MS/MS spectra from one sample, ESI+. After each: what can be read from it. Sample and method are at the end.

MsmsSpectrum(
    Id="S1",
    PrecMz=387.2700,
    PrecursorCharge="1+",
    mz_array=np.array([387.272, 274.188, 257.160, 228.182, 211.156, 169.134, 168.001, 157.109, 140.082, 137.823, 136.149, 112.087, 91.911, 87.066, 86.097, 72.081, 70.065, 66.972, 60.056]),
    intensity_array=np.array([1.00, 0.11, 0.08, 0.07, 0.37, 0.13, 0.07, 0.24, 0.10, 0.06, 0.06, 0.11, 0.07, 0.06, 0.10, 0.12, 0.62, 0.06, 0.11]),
    assignment=["precursor", "C11H24N5O3+", "C11H21N4O3+", "C10H22N5O+", "C10H19N4O+", "C9H17N2O+", "", "C6H13N4O+", "C6H10N3O+", "", "", "C5H10N3+", "", "", "C5H12N+", "C4H10N+", "C4H8N+", "", ""]
)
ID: Likely formula C17H34N6O4 ([M+H]+, ion C17H35N6O4+). Class: Polypeptides. (p = 0.97). RT = 43 s.
Structure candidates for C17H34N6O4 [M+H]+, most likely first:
- Arg-Val-Ile, CCC(C)C(NC(=O)C(NC(=O)C(N)CCCN=C(N)N)C(C)C)C(=O)O: 0.18
- Arg-Val-Leu, CC(C)CC(NC(=O)C(NC(=O)C(N)CCCN=C(N)N)C(C)C)C(=O)O: 0.05
- other: 0.77

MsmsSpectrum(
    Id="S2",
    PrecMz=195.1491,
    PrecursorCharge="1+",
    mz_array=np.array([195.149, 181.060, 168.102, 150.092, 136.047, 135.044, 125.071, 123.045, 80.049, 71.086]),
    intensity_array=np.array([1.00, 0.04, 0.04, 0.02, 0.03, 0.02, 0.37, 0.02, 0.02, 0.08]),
    assignment=["precursor", "", "", "C9H12NO+ (loss of C2H7N)", "", "", "C6H9N2O+ (loss of C5H10)", "", "C5H6N+", "C5H11+"]
)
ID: The ion is C11H19N2O+. (p = 0.96). RT = 43 s

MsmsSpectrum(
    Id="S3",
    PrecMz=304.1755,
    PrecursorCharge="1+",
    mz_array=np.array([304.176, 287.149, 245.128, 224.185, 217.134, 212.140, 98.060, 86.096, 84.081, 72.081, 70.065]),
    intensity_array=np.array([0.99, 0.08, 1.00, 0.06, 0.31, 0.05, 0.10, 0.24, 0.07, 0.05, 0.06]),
    assignment=["precursor", "C15H19N4O2+ (loss of NH3)", "C14H17N2O2+ (loss of CH5N3)", "", "C13H17N2O+ (loss of C2H5N3O)", "C10H18N3O2+ (loss of C5H4N2)", "C5H8NO+", "C5H12N+", "C5H10N+", "C4H10N+", "C4H8N+"]
)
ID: Likely formula C15H21N5O2 ([M+H]+, ion C15H22N5O2+). (p = 0.93). RT = 44 s.
Structure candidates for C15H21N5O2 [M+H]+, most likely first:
- N=C(N)NCCCC1NC(=O)C(Cc2ccccc2)NC1=O: 0.35
- other: 0.65

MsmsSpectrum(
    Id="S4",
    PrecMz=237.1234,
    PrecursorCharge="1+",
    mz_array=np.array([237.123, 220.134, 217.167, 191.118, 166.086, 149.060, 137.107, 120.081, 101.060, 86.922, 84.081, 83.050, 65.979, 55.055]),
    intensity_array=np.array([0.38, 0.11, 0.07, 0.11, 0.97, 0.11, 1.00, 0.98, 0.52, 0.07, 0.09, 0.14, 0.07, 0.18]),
    assignment=["precursor", "", "", "C11H15N2O+ (loss of CH2O2)", "C9H12NO2+ (loss of C3H5NO)", "C9H9O2+ (loss of C3H8N2O)", "C8H13N2+", "C8H10N+", "C5H9O2+", "", "C5H10N+", "C5H7O+", "", "C4H7+"]
)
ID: Likely formula C12H16N2O3 ([M+H]+, ion C12H17N2O3+). (p = 0.96). RT = 53 s

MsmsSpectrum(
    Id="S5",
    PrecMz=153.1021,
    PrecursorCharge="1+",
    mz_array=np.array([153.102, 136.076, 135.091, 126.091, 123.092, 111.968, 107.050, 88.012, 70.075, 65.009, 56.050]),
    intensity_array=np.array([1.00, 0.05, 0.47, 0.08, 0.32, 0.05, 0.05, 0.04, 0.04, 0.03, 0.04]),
    assignment=["precursor", "C8H10NO+ (loss of NH3)", "C8H11N2+ (loss of H2O)", "C7H12NO+ (loss of HCN)", "C7H11N2+ (loss of CH2O)", "", "C7H7O+ (loss of CH6N2)", "", "", "", "C3H6N+ (loss of C5H7NO)"]
)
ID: The ion is C8H13N2O+. (p = 0.98). RT = 63 s.
Structure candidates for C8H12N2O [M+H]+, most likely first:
- 2-(3,6-dimethylpyrazin-2-yl)ethanol, Cc1cnc(C)c(CCO)n1: 0.12
- Cc1cnc(CCO)c(C)n1 (in silico): 0.04
- other: 0.84

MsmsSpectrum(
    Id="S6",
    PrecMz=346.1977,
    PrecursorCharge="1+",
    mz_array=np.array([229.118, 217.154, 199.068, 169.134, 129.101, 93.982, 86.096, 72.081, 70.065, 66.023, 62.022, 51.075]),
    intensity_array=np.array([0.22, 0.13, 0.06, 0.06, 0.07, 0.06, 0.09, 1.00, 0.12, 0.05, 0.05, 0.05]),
    assignment=["C10H17N2O4+", "C10H21N2O3+", "", "C9H17N2O+", "", "", "C5H12N+", "C4H10N+", "C4H8N+", "", "", ""]
)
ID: Likely formula C15H27N3O6 ([M+H]+, ion C15H28N3O6+). Class: Carboxylic acids and derivatives. (p = 0.95). RT = 73 s

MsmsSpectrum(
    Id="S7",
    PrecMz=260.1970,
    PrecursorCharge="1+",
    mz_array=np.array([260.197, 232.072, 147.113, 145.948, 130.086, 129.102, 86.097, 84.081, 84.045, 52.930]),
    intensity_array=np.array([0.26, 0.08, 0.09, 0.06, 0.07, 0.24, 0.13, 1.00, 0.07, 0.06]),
    assignment=["precursor", "", "C6H15N2O2+", "", "C6H12NO2+", "C6H13N2O+", "C5H12N+", "C5H10N+", "", ""]
)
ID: Putatively H-Lys-Leu-OH (C12H25N3O3, [M+H]+): CC(C)CC(NC(=O)C(N)CCCCN)C(=O)O The isomer Lysyl-Isoleucine (CCC(C)C(NC(=O)C(N)CCCCN)C(=O)O) fits about as well. RT = 77 s

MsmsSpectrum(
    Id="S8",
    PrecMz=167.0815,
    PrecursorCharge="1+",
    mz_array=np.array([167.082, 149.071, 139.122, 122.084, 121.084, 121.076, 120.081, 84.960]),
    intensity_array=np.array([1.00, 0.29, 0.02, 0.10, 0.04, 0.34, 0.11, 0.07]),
    assignment=["precursor", "C8H9N2O+ (loss of H2O)", "", "C7H10N2+•", "", "C7H9N2+ (loss of CH2O2)", "", ""]
)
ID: Likely formula C8H10N2O2 ([M+H]+, ion C8H11N2O2+). (p = 0.98). RT = 79 s

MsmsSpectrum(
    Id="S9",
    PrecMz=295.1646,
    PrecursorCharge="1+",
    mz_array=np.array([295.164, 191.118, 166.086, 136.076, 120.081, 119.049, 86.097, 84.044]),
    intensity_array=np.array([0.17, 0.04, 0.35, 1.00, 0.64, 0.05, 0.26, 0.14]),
    assignment=["precursor", "", "C9H12NO2+", "C8H10NO+", "C8H10N+", "C8H7O+", "C5H12N+", "C4H6NO+"]
)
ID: Formula C15H22N2O4, ion [M+H]+. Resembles H-Tyr-Leu-OH (CC(C)CC(NC(=O)C(N)Cc1ccc(O)cc1)C(=O)O) but not peak for peak; possibly an isomer. RT = 83 s

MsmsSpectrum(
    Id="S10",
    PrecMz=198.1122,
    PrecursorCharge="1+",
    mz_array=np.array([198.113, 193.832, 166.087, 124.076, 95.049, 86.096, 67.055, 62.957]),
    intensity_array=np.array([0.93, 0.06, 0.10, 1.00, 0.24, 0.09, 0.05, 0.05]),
    assignment=["precursor", "", "C9H12NO2+ (loss of CH4O)", "C7H10NO+ (loss of C3H6O2)", "C6H7O+", "C5H12N+", "C5H7+", ""]
)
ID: Likely formula C10H15NO3 ([M+H]+, ion C10H16NO3+). (p = 0.78). RT = 98 s

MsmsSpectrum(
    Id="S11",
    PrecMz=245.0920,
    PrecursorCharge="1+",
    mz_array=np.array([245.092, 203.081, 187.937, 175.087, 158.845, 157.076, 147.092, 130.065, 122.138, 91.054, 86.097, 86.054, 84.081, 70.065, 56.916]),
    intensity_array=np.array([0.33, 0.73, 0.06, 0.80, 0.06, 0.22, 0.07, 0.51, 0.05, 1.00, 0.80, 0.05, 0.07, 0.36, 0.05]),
    assignment=["precursor", "C11H11N2O2+ (loss of C2H2O)", "", "C10H11N2O+ (loss of C3H2O2)", "", "C10H9N2+ (loss of C3H4O3)", "C9H11N2+ (loss of C4H2O3)", "C9H8N+", "", "C7H7+", "", "", "", "C4H8N+", ""]
)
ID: Likely formula C13H12N2O3 ([M+H]+, ion C13H13N2O3+). (p = 0.74). RT = 112 s.
Structure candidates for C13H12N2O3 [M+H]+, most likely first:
- 1-acetyl-3-benzylidenepiperazine-2,5-dione, CC(=O)N1CC(=O)NC(=Cc2ccccc2)C1=O: 0.48
- other: 0.52

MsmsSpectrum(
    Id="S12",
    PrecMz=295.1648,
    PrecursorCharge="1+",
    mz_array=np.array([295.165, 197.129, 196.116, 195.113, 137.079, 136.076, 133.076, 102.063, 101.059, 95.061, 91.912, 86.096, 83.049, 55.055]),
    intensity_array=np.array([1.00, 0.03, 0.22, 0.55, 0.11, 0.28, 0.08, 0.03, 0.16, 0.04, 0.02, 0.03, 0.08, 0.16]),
    assignment=["precursor", "C10H17N2O2+ (loss of C5H6O2)", "", "C10H15N2O2+", "", "C8H10NO+", "C8H9N2+", "", "C5H9O2+", "C5H7N2+", "", "C5H12N+", "C5H7O+", "C4H7+"]
)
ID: The ion is C15H23N2O4+. (p = 1.00). RT = 119 s

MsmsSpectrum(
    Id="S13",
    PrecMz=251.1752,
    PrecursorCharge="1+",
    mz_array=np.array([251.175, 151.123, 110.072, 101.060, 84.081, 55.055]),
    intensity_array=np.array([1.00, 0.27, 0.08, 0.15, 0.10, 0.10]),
    assignment=["precursor", "C9H15N2+", "", "C5H9O2+", "C5H10N+", "C4H7+"]
)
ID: The ion is C14H23N2O2+. (p = 0.98). RT = 123 s

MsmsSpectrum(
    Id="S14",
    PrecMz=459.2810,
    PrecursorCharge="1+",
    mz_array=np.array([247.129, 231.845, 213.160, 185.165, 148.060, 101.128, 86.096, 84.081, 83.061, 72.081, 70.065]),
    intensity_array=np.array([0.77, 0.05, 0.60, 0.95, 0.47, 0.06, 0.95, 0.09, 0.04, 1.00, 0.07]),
    assignment=["C10H19N2O5+", "", "C11H21N2O2+", "C10H21N2O+", "C5H10NO4+", "", "C5H12N+", "C5H10N+", "C4H7N2+", "C4H10N+", "C4H8N+"]
)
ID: The ion is C21H39N4O7+. (p = 1.00). RT = 125 s

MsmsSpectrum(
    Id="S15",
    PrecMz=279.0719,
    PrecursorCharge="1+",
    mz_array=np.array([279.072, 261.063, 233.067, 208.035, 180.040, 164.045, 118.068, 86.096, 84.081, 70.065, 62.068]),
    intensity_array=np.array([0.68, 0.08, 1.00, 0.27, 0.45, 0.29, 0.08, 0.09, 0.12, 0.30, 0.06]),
    assignment=["precursor", "C11H9N4O4+ (loss of H2O)", "C10H9N4O3+ (loss of CH2O2)", "C8H6N3O4+ (loss of C3H5NO)", "C7H6N3O3+ (loss of C4H5NO2)", "C7H6N3O2+", "", "", "", "", ""]
)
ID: Likely formula C11H10N4O5 ([M+H]+, ion C11H11N4O5+). Class: Carboxylic acids and derivatives. (p = 0.82). RT = 125 s.
Structure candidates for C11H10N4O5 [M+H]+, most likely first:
- CC(NC(=O)c1ccc2c(=O)[nH]c(=O)[nH]c2n1)C(=O)O (in silico): 0.13
- other: 0.87

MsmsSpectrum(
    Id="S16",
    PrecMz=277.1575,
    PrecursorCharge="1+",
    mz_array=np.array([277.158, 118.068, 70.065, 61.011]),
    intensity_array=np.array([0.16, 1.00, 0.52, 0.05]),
    assignment=["precursor", "C5H12NS+", "C4H8N+", "C2H5S+"]
)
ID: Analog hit: Met-Leu | CSCCC(N)C(=O)NC(CC(C)C)C(=O)O | [M+H]+ | delta +14.0157 | +CH2. (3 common, 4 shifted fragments) That gives C12H24N2O3S ([M+H]+). Probably one more CH2 (methylated form or homolog); the site is not known. The link is tentative. RT = 125 s

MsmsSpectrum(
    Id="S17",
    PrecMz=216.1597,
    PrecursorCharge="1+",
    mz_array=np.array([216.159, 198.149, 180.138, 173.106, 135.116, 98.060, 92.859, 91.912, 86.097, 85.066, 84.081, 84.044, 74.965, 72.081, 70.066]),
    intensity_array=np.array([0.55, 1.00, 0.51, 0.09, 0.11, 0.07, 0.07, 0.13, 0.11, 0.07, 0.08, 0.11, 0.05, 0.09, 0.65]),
    assignment=["precursor", "C11H20NO2+ (loss of H2O)", "C11H18NO+ (loss of 2 H2O)", "", "C10H15+ (loss of CH7NO3)", "C5H8NO+", "", "", "C5H12N+", "C5H9O+", "C5H10N+", "C4H6NO+", "", "C4H10N+", "C4H8N+"]
)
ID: Likely formula C11H21NO3 ([M+H]+, ion C11H22NO3+). (p = 0.88). RT = 127 s

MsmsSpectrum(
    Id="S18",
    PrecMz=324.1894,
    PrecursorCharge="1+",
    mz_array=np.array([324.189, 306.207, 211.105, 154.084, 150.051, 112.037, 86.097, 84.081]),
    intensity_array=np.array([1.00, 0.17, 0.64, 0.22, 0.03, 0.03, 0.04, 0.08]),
    assignment=["precursor", "", "C8H16N2NaO3+", "C6H13NNaO2+", "C3H8N3O4+", "C3H7NNaO2+", "C5H12N+", "C5H10N+"]
)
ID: Likely formula C14H27N3O4 ([M+Na]+, ion C14H27N3NaO4+). (p = 0.96). RT = 128 s

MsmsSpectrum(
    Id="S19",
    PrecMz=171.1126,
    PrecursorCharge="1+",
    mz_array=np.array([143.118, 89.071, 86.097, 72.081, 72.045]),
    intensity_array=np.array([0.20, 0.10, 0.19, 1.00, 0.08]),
    assignment=["C7H15N2O+ (loss of CO)", "C3H9N2O+ (loss of C5H6O)", "C5H12N+ (loss of C3H3NO2)", "C4H10N+ (loss of C4H5NO2)", "C3H6NO+ (loss of C5H9NO)"]
)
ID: The ion is C8H15N2O2+. (p = 1.00). RT = 129 s

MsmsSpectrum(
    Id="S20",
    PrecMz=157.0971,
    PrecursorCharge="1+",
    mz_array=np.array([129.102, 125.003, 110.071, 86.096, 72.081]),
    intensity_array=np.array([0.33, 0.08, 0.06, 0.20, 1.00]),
    assignment=["C6H13N2O+ (loss of CO)", "", "", "C5H12N+ (loss of C2HNO2)", "C4H10N+ (loss of C3H3NO2)"]
)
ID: The ion is C7H13N2O2+. (p = 1.00). RT = 130 s

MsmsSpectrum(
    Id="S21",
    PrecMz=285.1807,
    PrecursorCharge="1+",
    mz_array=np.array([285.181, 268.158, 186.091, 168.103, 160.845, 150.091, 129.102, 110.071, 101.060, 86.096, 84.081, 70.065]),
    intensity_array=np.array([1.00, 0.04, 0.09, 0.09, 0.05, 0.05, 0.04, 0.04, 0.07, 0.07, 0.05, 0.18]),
    assignment=["precursor", "", "C12H12NO+ (loss of C2H13NO3)", "C9H14NO2+", "", "C9H12NO+", "C6H13N2O+", "", "C5H9O2+", "C5H12N+", "C5H10N+", "C4H8N+"]
)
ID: The ion is C14H25N2O4+. Class: Carboxylic acids and derivatives. (p = 0.96). RT = 135 s

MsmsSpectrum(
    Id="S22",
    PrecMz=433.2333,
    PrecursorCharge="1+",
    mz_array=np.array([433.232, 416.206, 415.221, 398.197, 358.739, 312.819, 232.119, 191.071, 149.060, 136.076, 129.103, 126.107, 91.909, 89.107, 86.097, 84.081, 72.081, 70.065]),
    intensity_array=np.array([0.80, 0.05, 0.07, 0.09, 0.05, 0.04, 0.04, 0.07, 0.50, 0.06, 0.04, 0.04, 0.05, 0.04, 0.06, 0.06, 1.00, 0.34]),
    assignment=["precursor", "C23H30NO6+ (loss of NH3)", "", "C23H28NO5+ (loss of H2O + NH3)", "", "", "C10H18NO5+", "C11H11O3+", "C9H9O2+", "C8H10NO+", "C6H13N2O+", "", "", "C4H13N2+", "C5H12N+", "C5H10N+", "C4H10N+", "C4H8N+"]
)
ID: The ion is C23H33N2O6+. (p = 0.99). RT = 141 s

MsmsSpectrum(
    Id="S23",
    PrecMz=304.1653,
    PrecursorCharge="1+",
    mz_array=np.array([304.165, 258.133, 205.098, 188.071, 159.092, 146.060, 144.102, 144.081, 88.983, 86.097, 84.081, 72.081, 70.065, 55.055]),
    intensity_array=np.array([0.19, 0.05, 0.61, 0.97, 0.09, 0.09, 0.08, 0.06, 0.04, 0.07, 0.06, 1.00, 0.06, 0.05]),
    assignment=["precursor", "", "C11H13N2O2+ (loss of C5H9NO)", "C11H10NO2+", "C10H11N2+ tryptophan immonium", "C9H8NO+", "C7H14NO2+", "C10H10N+", "", "C5H12N+", "C5H10N+", "C4H10N+ valine immonium", "C4H8N+", "C4H7+"]
)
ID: [M+H]+, C16H21N3O3, c1cccc2[nH]cc(CC(NC(=O)C(N)C(C)C)C(=O)O)c12, Val-trp [level 2] Isomers are not excluded. Compound class: Organic acids and derivatives > Carboxylic acids and derivatives. RT = 142 s

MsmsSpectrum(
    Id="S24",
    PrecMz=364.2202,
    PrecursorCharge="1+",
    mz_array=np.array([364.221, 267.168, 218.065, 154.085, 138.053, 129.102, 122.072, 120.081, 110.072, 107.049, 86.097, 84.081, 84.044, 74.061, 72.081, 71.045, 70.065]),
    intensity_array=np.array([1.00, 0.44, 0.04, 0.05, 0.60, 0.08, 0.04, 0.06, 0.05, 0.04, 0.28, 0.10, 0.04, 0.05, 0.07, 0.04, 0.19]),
    assignment=["precursor", "C12H24N2NaO3+ (loss of C5H7NO)", "", "C6H13NNaO2+", "C5H9NNaO2+", "C6H13N2O+", "C6H8N3+", "C8H10N+", "C5H8N3+", "C7H7O+", "C5H12N+", "C5H10N+", "C4H6NO+", "C3H8NO+", "C4H10N+", "", "C4H8N+"]
)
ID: Likely formula C17H31N3O4 ([M+Na]+, ion C17H31N3NaO4+). (p = 0.96). RT = 143 s.
Structure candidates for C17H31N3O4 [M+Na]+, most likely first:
- Ile-Leu-Pro, CCC(C)C(N)C(=O)NC(CC(C)C)C(=O)N1CCCC1C(=O)O: 0.06
- Ile-Ile-Pro, CCC(C)C(N)C(=O)NC(C(=O)N1CCCC1C(=O)O)C(C)CC: 0.05
- other: 0.89

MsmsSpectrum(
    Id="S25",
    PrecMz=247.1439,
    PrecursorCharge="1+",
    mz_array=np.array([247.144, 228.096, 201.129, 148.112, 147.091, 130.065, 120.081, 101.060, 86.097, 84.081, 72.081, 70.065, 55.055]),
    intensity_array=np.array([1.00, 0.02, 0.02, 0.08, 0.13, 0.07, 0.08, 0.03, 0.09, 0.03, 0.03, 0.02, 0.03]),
    assignment=["precursor", "", "", "C10H14N+ (loss of C4H5NO2)", "C9H11N2+", "C9H8N+", "C8H10N+", "C5H9O2+", "C5H12N+", "C5H10N+", "C4H10N+", "C4H8N+", "C4H7+"]
)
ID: The ion is C14H19N2O2+. (p = 0.96). RT = 146 s

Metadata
Species: Mus musculus
MS platform: Q Exactive
Study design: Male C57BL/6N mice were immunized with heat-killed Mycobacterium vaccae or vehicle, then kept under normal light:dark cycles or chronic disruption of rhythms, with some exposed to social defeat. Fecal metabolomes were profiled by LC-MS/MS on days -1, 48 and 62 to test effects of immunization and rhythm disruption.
Sample metadata: latitude and longitude as deposited: 40.10 N, 107.25 W; treatment: heat-killed Mycobacterium vaccae immunization (vs vehicle); setting: chronic disruption of rhythms; social defeat: SHC; method: C18 reverse phase, positive mode, Q Exactive; strain: C57BL/6N; material: feces; time: day 48
Data set: ONR Primary - Stool
